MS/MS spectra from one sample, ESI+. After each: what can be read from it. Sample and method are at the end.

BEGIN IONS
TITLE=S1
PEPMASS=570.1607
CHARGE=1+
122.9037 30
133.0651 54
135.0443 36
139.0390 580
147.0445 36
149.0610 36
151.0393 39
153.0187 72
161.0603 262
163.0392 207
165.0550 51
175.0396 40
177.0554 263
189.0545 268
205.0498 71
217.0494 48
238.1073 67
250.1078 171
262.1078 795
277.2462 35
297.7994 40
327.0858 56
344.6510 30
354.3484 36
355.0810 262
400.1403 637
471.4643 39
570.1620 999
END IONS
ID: Main product ions: 400.1403 C21H22NO7+, 262.1078 C14H16NO4+, 139.0390 C7H7O3+. [M+H]+ of C28H27NO12. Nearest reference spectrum Purines V-VIII gallate, CCN1C(=O)CCC1c1c(O)cc(O)c2c1OC(c1cc(O)c(O)c(O)c1)C(OC(=O)c1cc(O)c(O)c(O)c1)C2; the fit is partial, so an isomer is as likely. Elutes at 12.3 min.

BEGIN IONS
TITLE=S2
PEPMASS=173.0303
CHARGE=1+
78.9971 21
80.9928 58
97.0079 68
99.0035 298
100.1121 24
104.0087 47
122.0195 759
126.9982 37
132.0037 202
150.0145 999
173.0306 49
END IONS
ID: Unknown. Elutes at 13.2 min.

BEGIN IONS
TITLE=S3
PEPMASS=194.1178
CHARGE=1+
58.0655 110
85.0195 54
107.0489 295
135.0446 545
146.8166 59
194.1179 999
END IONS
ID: Assigned ions: 135.0446 C8H7O2+, 107.0489 C7H7O+, 58.0655 C3H8N+. Ion C11H16NO2+, likely [M+H]+ of C11H15NO2; structure open. Confidence 0.97. Elutes at 12.0 min.
Ranked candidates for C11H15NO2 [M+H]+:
Butyl 4-aminobenzoate, CCCCOC(=O)c1ccc(N)cc1, p=0.27
pentyl pyridine-4-carboxylate, CCCCCOC(=O)c1ccncc1, p=0.08
other, p=0.65

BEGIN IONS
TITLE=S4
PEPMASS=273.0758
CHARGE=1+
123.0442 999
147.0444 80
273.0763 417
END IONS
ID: Fragments: 147.0444 C9H7O2+, 123.0442 C7H7O2+. Ion C15H13O5+, likely [M+H]+ of C15H12O5; structure open. Confidence 0.71. Elutes at 12.6 min.

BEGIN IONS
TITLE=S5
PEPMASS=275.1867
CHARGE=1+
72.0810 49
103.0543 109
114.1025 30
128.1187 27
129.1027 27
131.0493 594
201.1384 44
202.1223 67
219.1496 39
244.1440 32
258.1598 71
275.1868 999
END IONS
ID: Ion C15H23N4O+, likely [M+H]+ of C15H22N4O; structure open. Class: Cinnamic acids and derivatives. Confidence 0.99. Elutes at 12.6 min.
Ranked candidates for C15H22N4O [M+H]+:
CNC(=N)NCCCCNC(=O)C=Cc1ccccc1 (in silico), p=0.18
other, p=0.82

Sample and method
Sample origin: Camellia sinensis
Instrument: Thermo Q-Exactive Focus
Sample metadata: treatment: Keemum an tea; material: dark tea leaves; factory: Anhui Huangshan Qimen County Sunyi Shunan Tea Factory; time: 2 years storage
Data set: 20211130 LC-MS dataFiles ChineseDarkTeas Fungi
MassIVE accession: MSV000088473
